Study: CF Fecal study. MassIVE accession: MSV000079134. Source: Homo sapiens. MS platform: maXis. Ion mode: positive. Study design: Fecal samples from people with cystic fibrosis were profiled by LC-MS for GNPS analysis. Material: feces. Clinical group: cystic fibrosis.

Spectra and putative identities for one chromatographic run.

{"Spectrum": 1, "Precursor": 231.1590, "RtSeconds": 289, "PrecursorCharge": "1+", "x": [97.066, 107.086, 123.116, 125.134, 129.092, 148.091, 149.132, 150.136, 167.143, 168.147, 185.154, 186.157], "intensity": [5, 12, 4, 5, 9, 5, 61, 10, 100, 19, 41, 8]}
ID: Ion C12H23O4+, likely [M+H]+ of C12H22O4; structure open.
Peak formulas, by exact mass: m/z 185.154 C11H21O2+; m/z 167.143 C11H19O+; m/z 149.132 C11H17+; m/z 129.092 C7H13O2+; m/z 123.116 C9H15+; m/z 107.086 C8H11+

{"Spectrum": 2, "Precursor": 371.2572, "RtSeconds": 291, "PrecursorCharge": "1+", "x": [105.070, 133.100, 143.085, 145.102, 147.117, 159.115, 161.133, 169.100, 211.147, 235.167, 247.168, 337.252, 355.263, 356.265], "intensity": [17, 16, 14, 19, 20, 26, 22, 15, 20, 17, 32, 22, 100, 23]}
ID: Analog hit: 6a,12a-Dihydroxylithocholic acid | CC(CCC(=O)O)C1CCC2C3CC(O)C4CC(O)CCC4(C)C3CC(O)C12C | [M+H-2H2O]+ | delta -2.0157 | -H2. That gives C24H35O3+. The formula is firmer than the structure.
Peak formulas, by exact mass: m/z 247.168 C16H23O2+; m/z 211.147 C16H19+; m/z 169.100 C13H13+; m/z 161.133 C12H17+; m/z 147.117 C11H15+; m/z 145.102 C11H13+; m/z 143.085 C11H11+; m/z 133.100 C10H13+; m/z 105.070 C8H9+

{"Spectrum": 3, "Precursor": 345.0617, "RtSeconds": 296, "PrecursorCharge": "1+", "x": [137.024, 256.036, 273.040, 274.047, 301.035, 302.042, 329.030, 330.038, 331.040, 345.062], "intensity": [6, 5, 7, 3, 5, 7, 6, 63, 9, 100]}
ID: Ion C17H13O8+, likely [M+H]+ of C17H12O8; structure open. Likely class: Flavonoids.
Candidates for C17H12O8 [M+H]+, with the chance of each: 0.48 5,3',4'-Trihydroxy-3-methoxy-6,7-methylenedioxyflavone, COc1c(-c2ccc(O)c(O)c2)oc2cc3c(c(O)c2c1=O)OCO3; 0.06 Wharangin, COc1c(-c2ccc(O)c(O)c2)oc2c3c(cc(O)c2c1=O)OCO3; 0.46 something else
Peak formulas, by exact mass: m/z 345.062 precursor; m/z 330.038 C16H10O8+•; m/z 329.030 C16H9O8+; m/z 302.042 C15H10O7+•; m/z 301.035 C15H9O7+; m/z 273.040 C14H9O6+; m/z 137.024 C7H5O3+

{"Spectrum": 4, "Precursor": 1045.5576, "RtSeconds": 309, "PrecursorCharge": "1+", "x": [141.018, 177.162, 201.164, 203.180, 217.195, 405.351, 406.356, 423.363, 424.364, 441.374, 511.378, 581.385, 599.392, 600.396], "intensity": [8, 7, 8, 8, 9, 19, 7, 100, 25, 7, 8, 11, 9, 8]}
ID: Ion C52H85O21+, likely [M+H]+ of C52H84O21; structure open.
Candidates for C52H84O21 [M+H]+, with the chance of each: 0.18 CC1OC(OC2C(OC3C(OC4CCC5(C)C(CCC6(C)C5CC=C5C7CC(C)(C)CC(OC8OCC(O)C(O)C8O)C7(C)CCC56C)C4(C)CO)OC(C(=O)O)C(O)C3O)OCC(O)C2O)C(O)C(O)C1O; 0.82 something else
Peak formulas, by exact mass: m/z 599.392 C36H55O7+; m/z 581.385 C36H53O6+; m/z 511.378 C33H51O4+; m/z 441.374 C30H49O2+; m/z 423.363 C30H47O+; m/z 405.351 C30H45+; m/z 217.195 C16H25+; m/z 203.180 C15H23+; m/z 201.164 C15H21+; m/z 141.018 C6H5O4+

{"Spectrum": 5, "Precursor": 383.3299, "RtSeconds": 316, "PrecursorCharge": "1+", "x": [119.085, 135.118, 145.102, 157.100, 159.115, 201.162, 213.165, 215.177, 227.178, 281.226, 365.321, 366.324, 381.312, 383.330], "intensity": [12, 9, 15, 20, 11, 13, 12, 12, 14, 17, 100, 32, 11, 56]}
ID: Composition C27H43O+; not identified further. Likely class: Steroids and steroid derivatives.
Candidates for C27H42O [M+H]+, with the chance of each: 0.27 7-dehydrodesmosterol, CC(C)=CCCC(C)C1CCC2C3=CC=C4CC(O)CCC4(C)C3CCC21C; 0.05 CC(C)CCCC(C)C1CCC2C3=CC=C4CC(O)CCC4(C)C3=CCC21C; 0.04 CC(C)CCCC(C)C1CCC2C3C=CC4=CC(O)CCC4(C)C3C=CC12C; 0.03 CC(C)CCCC(C)C1CCC2C3C=CC4=CCCC(=O)C4(C)C3CCC12C; 0.61 something else
Peak formulas, by exact mass: m/z 383.330 precursor; m/z 365.321 C27H41+; m/z 281.226 C21H29+; m/z 227.178 C17H23+; m/z 213.165 C16H21+; m/z 119.085 C9H11+

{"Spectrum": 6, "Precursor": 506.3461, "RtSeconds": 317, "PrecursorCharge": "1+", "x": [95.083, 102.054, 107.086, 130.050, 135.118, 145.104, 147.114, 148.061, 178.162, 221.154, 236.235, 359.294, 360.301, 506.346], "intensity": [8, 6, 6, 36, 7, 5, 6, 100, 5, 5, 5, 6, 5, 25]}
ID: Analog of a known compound (CC(CCC(=O)O)C1CCC2C3CCC4CC(NC(CCC(N)=O)C(=O)O)CCC4(C)C3CCC12C); mass difference +0.9840, +O -HN. Likely C29H47NO6, observed as [M+H]+. The scaffold is a hypothesis.
Peak formulas, by exact mass: m/z 506.346 precursor; m/z 359.294 C24H39O2+; m/z 148.061 C5H10NO4+; m/z 135.118 C10H15+; m/z 130.050 C5H8NO3+

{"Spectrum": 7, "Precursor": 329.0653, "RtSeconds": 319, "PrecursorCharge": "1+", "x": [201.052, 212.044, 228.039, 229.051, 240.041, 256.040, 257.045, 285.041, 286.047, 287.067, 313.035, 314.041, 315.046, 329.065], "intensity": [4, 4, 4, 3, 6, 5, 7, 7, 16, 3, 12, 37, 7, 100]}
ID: Ion C17H13O7+, likely [M+H]+ of C17H12O7; structure open. Likely class: Flavonoids.
Candidates for C17H12O7 [M+H]+, with the chance of each: 0.15 COc1c(-c2ccc(O)cc2)oc2cc3c(c(O)c2c1=O)OCO3 (in silico); 0.04 COc1c2c(cc3oc(-c4ccc(O)cc4)c(O)c(=O)c13)OCO2 (in silico); 0.81 something else
Peak formulas, by exact mass: m/z 329.065 precursor; m/z 314.041 C16H10O7+•; m/z 313.035 C16H9O7+; m/z 286.047 C15H10O6+•; m/z 285.041 C15H9O6+; m/z 257.045 C14H9O5+; m/z 240.041 C14H8O4+•; m/z 229.051 C13H9O4+

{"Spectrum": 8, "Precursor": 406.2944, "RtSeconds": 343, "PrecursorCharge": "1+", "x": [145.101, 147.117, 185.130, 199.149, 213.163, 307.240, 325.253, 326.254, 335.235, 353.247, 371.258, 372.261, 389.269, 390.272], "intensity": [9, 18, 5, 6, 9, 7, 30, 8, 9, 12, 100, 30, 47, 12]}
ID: Ion C24H40NO4+, likely [M+NH4]+ of C24H36O4; structure open. Likely class: Steroids and steroid derivatives.
Candidates for C24H36O4 [M+NH4]+, with the chance of each: 0.40 3,12-Diketocholanic acid, CC(CCC(=O)O)C1CCC2C3CCC4CC(=O)CCC4(C)C3CC(=O)C12C; 0.03 3,7-Diketocholanic acid, CC(CCC(=O)O)C1CCC2C3C(=O)CC4CC(=O)CCC4(C)C3CCC12C; 0.57 something else
Peak formulas, by exact mass: m/z 389.269 C24H37O4+; m/z 371.258 C24H35O3+; m/z 353.247 C24H33O2+; m/z 335.235 C24H31O+; m/z 325.253 C23H33O+; m/z 307.240 C23H31+; m/z 213.163 C16H21+; m/z 199.149 C15H19+; m/z 147.117 C11H15+; m/z 145.101 C11H13+

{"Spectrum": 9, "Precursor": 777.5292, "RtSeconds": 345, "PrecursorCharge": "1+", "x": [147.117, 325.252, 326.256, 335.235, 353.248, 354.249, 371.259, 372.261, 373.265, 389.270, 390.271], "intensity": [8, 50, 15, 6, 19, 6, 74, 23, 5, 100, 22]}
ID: Composition C48H73O8+; not identified further. Likely class: Steroids and steroid derivatives.
Peak formulas, by exact mass: m/z 389.270 C24H37O4+; m/z 371.259 C24H35O3+; m/z 353.248 C24H33O2+; m/z 335.235 C24H31O+; m/z 325.252 C23H33O+; m/z 147.117 C11H15+

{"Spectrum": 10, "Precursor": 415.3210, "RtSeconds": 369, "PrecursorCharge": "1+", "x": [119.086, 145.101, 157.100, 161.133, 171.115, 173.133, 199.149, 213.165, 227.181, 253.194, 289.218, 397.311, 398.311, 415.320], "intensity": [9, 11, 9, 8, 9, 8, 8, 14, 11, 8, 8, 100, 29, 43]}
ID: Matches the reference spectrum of trihydroxycholestanoic acid. Formula C27H46O5, ion [M+H-2H2O]+, structure CC(CCCC(C)C1CCC2C3C(O)CC4CC(O)CCC4(C)C3CC(O)C12C)C(=O)O.
Peak formulas, by exact mass: m/z 415.320 precursor; m/z 397.311 C27H41O2+; m/z 289.218 C19H29O2+; m/z 253.194 C19H25+; m/z 227.181 C17H23+; m/z 213.165 C16H21+; m/z 199.149 C15H19+; m/z 173.133 C13H17+; m/z 161.133 C12H17+; m/z 145.101 C11H13+; m/z 119.086 C9H11+

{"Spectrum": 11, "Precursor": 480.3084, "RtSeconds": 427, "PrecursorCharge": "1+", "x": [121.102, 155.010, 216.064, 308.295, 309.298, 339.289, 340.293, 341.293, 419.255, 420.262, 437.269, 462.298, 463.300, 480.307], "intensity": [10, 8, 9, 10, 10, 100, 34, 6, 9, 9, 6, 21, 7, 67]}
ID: Lipid LPE 18:1 (C23H46NO7P, [M+H]+), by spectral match.
Peak formulas, by exact mass: m/z 480.307 precursor; m/z 462.298 C23H45NO6P+; m/z 419.255 C21H40O6P+; m/z 339.289 C21H39O3+; m/z 308.295 C20H38NO+; m/z 216.064 C5H15NO6P+; m/z 155.010 C3H8O5P+

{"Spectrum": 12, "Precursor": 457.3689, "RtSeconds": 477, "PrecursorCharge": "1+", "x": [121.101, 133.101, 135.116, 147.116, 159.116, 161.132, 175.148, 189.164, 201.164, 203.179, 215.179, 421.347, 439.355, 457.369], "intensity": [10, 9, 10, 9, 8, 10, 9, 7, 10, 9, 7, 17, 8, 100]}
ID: Ion C30H49O3+, likely [M+H]+ of C30H48O3; structure open.
Peak formulas, by exact mass: m/z 457.369 precursor; m/z 439.355 C30H47O2+; m/z 421.347 C30H45O+; m/z 215.179 C16H23+; m/z 203.179 C15H23+; m/z 201.164 C15H21+; m/z 189.164 C14H21+; m/z 175.148 C13H19+; m/z 161.132 C12H17+; m/z 159.116 C12H15+; m/z 147.116 C11H15+; m/z 135.116 C10H15+; m/z 133.101 C10H13+; m/z 121.101 C9H13+
